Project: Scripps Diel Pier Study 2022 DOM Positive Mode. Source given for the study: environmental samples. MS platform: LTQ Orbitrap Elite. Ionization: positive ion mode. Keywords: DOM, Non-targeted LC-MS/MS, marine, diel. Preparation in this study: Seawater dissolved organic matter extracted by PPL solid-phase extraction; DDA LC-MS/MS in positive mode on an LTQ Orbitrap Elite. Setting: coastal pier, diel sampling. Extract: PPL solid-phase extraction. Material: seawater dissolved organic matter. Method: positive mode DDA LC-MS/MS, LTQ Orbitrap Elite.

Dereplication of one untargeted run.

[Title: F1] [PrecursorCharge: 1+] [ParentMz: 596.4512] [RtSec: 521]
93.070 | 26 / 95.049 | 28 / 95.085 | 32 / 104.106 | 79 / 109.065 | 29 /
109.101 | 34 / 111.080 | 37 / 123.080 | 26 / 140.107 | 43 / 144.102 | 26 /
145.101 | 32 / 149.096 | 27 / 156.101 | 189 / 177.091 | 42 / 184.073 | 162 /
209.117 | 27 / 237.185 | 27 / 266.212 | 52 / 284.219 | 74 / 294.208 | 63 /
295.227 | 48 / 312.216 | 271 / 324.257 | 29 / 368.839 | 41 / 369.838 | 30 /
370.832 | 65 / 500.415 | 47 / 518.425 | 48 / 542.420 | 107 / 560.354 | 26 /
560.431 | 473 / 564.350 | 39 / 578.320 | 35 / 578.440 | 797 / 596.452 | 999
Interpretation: Assigned ions: 578.440 C34H60NO6+, 312.216 C17H30NO4+, 156.101 C8H14NO2+. Composition C34H62NO7+; not identified further. Estimated probability 0.91.

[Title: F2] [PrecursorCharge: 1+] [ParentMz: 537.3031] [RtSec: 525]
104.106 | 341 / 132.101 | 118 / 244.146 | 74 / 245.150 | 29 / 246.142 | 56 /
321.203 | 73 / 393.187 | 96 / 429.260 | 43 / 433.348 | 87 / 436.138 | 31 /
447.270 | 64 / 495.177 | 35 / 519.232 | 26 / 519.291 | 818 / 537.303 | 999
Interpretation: Ion C27H46NaO9+, likely [M+Na]+ of C27H46O9; structure open. Class: Steroids and steroid derivatives. Estimated probability 0.97.

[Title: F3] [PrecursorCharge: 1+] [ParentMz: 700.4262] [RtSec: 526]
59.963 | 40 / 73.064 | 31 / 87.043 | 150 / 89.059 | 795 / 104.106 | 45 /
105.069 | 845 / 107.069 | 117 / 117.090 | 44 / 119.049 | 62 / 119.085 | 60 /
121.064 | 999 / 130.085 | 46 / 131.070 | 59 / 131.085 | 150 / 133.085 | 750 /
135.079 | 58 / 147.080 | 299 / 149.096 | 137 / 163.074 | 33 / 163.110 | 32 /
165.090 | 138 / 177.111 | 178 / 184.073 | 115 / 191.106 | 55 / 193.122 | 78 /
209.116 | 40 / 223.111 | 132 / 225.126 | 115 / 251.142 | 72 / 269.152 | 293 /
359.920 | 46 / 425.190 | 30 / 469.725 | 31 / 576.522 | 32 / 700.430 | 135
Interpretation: Ion C36H62NO12+, likely [M+NH4]+ of C36H58O12; structure open. Estimated probability 0.94.

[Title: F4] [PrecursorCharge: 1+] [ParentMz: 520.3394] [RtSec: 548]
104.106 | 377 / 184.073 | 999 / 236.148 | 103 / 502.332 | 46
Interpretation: Peaks explained: 184.073 C5H15NO4P+, 104.106 C5H14NO+. [M+H]+ of LPC 18:2, C26H50NO7P (rule-based lipid annotation).

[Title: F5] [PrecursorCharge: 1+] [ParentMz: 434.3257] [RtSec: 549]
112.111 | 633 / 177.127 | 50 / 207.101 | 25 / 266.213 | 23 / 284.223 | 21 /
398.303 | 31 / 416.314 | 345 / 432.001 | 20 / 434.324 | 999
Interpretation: Peaks explained: 416.314 C26H42NO3+, 112.111 C7H14N+. Composition C26H44NO4+; not identified further. Class: Steroids and steroid derivatives. Estimated probability 1.00.

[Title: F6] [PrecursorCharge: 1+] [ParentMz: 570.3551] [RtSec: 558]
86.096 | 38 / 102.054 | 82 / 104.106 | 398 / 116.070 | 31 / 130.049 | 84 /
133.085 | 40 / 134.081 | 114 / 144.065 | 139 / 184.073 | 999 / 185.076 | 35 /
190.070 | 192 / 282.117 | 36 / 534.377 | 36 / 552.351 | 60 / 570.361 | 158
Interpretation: Peaks explained: 184.073 C5H15NO4P+, 104.106 C5H14NO+. Fragments are those of a lysophosphatidylcholine. Mass fits LPC 22:5, C30H52NO7P, as [M+H]+.

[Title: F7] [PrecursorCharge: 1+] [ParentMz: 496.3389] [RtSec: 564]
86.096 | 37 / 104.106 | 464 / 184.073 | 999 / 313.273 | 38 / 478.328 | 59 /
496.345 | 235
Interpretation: Lipid: LPC 16:0 (C24H50NO7P, [M+H]+).

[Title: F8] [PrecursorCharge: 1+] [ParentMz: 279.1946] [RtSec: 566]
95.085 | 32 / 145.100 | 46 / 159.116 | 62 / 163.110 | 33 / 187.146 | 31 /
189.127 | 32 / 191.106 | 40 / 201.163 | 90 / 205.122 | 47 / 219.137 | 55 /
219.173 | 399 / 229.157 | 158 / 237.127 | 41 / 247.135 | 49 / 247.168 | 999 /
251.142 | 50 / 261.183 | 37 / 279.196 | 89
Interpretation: Composition C17H27O3+; not identified further. Estimated probability 0.99.

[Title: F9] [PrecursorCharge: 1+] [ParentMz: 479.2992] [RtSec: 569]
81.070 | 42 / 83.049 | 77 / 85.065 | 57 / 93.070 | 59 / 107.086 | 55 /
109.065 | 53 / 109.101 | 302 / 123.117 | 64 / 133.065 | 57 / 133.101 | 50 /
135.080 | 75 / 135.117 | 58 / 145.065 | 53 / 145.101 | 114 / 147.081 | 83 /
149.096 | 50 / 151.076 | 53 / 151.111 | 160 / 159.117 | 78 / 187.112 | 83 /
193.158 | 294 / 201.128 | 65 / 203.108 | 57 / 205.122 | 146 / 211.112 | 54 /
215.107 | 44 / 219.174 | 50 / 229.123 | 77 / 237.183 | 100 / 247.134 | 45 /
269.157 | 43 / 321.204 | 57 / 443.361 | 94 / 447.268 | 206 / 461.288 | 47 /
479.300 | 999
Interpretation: Composition C27H43O7+; not identified further. Estimated probability 1.00.

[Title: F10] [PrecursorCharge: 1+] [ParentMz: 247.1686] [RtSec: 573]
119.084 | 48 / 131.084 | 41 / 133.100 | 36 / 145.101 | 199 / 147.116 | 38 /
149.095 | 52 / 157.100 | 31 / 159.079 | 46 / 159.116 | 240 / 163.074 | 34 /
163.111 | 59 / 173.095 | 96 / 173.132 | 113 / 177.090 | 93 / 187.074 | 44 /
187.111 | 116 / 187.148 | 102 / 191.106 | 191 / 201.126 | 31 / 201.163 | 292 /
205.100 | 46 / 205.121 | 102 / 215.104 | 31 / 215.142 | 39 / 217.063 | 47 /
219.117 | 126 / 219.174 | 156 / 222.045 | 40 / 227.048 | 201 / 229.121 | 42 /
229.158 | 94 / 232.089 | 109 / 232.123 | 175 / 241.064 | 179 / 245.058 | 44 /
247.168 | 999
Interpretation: Composition C16H23O2+; not identified further. Estimated probability 0.99.

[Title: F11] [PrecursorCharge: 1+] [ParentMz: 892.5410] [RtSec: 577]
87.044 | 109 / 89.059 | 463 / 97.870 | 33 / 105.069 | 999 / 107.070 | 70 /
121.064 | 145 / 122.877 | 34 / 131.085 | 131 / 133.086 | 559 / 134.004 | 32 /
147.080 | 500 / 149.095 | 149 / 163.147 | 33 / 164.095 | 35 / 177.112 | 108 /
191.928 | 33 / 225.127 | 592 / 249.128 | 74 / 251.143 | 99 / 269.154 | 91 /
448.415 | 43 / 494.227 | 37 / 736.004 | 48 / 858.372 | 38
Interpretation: Assigned ions: 225.127 C16H17O+, 149.095 C10H13O+, 147.080 C10H11O+, 131.085 C10H11+, 121.064 C8H9O+, 105.069 C8H9+. Ion C48H78NO14+, likely [M+NH4]+ of C48H74O14; structure open. Class: Benzene and substituted derivatives. Estimated probability 0.93.
Ranked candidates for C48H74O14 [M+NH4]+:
  0.30 CC(c1ccccc1)c1ccc(OCCOCCOCCOCCOCCOCCOCCOCCOCCOCCOCCOCCOCCO)c(C(C)c2ccccc2)c1
  0.70 not listed

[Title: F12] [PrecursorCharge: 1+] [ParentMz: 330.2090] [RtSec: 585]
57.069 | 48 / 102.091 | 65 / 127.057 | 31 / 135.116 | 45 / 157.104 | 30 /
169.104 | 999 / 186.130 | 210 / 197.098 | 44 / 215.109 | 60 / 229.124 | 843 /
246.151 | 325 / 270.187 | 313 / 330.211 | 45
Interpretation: Fragments: 270.187 C15H28NOS+, 246.151 C12H24NO2S+, 229.124 C12H21O2S+, 169.104 C10H17S+. Ion C17H32NO3S+, likely [M+H]+ of C17H31NO3S; structure open. Estimated probability 0.92.
